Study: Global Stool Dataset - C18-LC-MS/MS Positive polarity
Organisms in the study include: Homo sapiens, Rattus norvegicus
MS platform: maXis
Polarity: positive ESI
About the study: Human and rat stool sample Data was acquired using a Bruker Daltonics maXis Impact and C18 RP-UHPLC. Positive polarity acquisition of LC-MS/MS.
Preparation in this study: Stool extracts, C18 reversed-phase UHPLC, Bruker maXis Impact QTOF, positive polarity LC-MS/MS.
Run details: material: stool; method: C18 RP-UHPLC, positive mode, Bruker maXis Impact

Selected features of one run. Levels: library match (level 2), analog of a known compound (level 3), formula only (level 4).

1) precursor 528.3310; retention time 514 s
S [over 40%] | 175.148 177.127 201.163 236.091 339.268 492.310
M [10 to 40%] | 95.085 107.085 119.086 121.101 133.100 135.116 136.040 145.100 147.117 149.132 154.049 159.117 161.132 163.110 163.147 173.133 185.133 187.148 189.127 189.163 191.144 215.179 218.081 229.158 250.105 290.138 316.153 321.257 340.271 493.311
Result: Ion C31H46NO6+, likely [M+H]+ of C31H45NO6; structure open. Class: Steroids and steroid derivatives.
Possible structures for C31H45NO6 [M+H]+ (probability): CC(CCC(=O)Nc1ccc(O)c(C(=O)O)c1)C1CCC2C3C(O)CC4CC(O)CCC4(C)C3CCC12C, p=0.40; something else, p=0.60

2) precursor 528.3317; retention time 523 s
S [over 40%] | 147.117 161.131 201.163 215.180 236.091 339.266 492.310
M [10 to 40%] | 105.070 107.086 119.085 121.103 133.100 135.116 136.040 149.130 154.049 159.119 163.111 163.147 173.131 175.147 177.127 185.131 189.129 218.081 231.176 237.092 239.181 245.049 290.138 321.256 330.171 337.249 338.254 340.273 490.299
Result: Ion C31H46NO6+, likely [M+H]+ of C31H45NO6; structure open. Class: Steroids and steroid derivatives.
Possible structures for C31H45NO6 [M+H]+ (probability): CC(CCC(=O)Nc1ccc(O)c(C(=O)O)c1)C1CCC2C3CCC4CC(O)CCC4(C)C3CC(O)C12C (in silico), p=0.18; CC(CCC(=O)Nc1ccc(O)c(C(=O)O)c1)C1CCC2C3C(O)CC4CC(O)CCC4(C)C3CCC12C, p=0.06; something else, p=0.76

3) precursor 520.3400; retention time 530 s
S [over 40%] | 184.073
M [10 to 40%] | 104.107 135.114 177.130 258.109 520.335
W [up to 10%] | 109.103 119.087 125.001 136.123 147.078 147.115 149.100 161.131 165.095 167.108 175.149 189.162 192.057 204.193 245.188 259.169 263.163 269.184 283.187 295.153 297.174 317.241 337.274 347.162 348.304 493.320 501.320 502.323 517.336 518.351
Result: LPC 18:2, C26H50NO7P, [M+H]+; lysophosphatidylcholine by its class-specific fragments.

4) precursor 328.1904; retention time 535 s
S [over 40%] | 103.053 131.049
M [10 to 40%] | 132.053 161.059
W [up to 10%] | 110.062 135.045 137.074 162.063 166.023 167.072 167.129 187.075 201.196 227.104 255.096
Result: The ion is C20H26NO3+. Class: Benzodioxoles.

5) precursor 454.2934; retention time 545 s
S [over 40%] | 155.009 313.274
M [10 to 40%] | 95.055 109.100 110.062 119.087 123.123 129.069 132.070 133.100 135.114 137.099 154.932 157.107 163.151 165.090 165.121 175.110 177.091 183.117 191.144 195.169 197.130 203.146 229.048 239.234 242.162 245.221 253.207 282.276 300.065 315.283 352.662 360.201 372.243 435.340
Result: Level 3: LPE 16:0 | C21H44NO7P | [M+H]+.

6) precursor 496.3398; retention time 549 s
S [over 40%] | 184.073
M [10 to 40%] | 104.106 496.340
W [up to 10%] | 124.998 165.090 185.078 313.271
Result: LPC 16:0, C24H50NO7P, [M+H]+; lysophosphatidylcholine by its class-specific fragments. The spectrum gives chain length, not branching or attachment site.

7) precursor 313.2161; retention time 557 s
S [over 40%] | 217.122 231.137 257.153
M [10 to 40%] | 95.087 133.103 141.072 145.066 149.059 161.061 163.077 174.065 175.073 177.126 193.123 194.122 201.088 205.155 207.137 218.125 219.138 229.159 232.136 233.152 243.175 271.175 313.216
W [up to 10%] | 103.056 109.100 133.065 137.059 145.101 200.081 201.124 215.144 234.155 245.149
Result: The ion is C21H29O2+.
Possible structures for C21H30O3 [M+H-H2O]+ (probability): 11-Hydroxy-THC, CCCCCc1cc(O)c2c(c1)OC(C)(C)C1CCC(CO)=CC21, p=0.30; 7-Hydroxycannabidiol, C=C(C)C1CCC(CO)=CC1c1c(O)cc(CCCCC)cc1O, p=0.14; Cannabielsoin, C=C(C)C1CCC(C)(O)C2Oc3cc(CCCCC)cc(O)c3C12, p=0.12; 6beta-hydroxycannabidiol, C=C(C)C1CC(O)C(C)=CC1c1c(O)cc(CCCCC)cc1O, p=0.09; CCCCCc1cc(O)c2c(c1)OC(C)(CC(O)C=C(C)C)C=C2, p=0.06; something else, p=0.29

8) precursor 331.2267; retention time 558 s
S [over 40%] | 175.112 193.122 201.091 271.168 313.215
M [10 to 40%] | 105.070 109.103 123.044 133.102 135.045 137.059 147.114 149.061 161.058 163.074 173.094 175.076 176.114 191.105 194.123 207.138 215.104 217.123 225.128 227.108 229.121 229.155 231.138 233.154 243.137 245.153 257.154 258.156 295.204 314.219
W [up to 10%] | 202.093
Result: The ion is C21H31O3+.

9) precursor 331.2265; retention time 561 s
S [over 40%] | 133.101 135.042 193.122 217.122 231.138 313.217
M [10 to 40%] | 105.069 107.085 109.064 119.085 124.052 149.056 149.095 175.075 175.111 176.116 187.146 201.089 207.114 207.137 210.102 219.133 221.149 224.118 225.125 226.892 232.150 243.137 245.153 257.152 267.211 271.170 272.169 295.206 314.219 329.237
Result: The ion is C21H31O3+.

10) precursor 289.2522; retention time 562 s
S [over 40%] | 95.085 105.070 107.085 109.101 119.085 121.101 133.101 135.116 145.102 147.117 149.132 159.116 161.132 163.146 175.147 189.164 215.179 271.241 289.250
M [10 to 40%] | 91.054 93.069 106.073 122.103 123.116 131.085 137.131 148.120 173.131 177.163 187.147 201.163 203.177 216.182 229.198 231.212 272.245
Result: The ion is C20H33O+.

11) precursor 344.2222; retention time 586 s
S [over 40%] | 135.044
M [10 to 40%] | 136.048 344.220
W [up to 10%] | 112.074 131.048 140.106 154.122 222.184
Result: Level 3: C21H29NO3 | [M+H]+ | Piperolein B or isomer | O=C(CCCCCCC=Cc1ccc2c(c1)OCO2)N1CCCCC1. (Organoheterocyclic compounds > Benzodioxoles)

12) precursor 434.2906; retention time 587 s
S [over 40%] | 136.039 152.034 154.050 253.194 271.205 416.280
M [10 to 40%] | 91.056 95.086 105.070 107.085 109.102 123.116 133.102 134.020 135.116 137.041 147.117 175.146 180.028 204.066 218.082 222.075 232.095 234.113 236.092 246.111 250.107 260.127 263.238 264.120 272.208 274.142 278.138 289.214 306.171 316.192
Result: The ion is C25H40NO5+.

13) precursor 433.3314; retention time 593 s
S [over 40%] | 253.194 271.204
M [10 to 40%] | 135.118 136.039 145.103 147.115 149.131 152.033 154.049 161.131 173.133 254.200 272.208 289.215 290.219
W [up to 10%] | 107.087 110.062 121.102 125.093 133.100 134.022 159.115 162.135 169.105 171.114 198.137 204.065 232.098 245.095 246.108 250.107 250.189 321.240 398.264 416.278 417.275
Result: Ion C27H45O4+, likely [M+H]+ of C27H44O4; structure open.
Possible structures for C27H44O4 [M+H]+ (probability): Gitogenin, CC1CCC2(OC1)OC1CC3C4CCC5CC(O)C(O)CC5(C)C4CCC3(C)C1C2C, p=0.18; 5beta-spirostan-1beta,3alpha-diol, CC1CCC2(OC1)OC1CC3C4CCC5CC(O)CC(O)C5(C)C4CCC3(C)C1C2C, p=0.08; Rockogenin, CC1CCC2(OC1)OC1CC3C4CCC5CC(O)CCC5(C)C4CC(O)C3(C)C1C2C, p=0.06; CC1CCC2(OC1)OC1CC3C4CCC5C(O)C(O)CCC5(C)C4CCC3(C)C1C2C, p=0.05; Chlorogenin, CC1CCC2(OC1)OC1CC3C4CC(O)C5CC(O)CCC5(C)C4CCC3(C)C1C2C, p=0.04; something else, p=0.59

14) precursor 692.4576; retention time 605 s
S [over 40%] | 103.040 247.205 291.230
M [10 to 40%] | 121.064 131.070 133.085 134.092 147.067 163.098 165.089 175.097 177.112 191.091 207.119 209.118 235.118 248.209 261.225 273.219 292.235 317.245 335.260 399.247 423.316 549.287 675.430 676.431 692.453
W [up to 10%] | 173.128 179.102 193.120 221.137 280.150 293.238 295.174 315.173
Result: The ion is C35H66NO12+.

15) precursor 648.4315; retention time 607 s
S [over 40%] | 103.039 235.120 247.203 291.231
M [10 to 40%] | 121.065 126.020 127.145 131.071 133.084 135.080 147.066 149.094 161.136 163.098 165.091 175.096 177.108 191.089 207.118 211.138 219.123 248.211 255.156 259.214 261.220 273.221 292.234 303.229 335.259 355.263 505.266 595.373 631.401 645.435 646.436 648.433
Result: The ion is C33H62NO11+.

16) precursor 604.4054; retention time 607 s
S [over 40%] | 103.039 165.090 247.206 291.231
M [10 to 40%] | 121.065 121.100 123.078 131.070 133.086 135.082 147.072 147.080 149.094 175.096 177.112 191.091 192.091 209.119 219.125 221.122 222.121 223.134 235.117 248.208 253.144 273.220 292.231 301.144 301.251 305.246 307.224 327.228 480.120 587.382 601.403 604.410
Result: The ion is C31H58NO10+.

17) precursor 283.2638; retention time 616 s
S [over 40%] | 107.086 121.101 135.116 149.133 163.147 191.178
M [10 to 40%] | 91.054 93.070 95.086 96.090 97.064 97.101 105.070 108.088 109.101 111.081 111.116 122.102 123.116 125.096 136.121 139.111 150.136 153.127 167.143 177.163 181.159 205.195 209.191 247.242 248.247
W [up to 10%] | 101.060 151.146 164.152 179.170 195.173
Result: Best ion formula, uncertain: C18H35O2+. Another ion of the same compound would help confirm this.

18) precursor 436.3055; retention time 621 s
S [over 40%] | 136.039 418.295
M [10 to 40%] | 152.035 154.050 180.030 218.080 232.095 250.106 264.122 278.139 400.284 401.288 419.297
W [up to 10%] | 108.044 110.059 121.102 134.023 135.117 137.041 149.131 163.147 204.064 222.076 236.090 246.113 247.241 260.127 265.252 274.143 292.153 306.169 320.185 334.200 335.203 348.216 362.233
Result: The ion is C25H42NO5+. Class: Benzene and substituted derivatives.
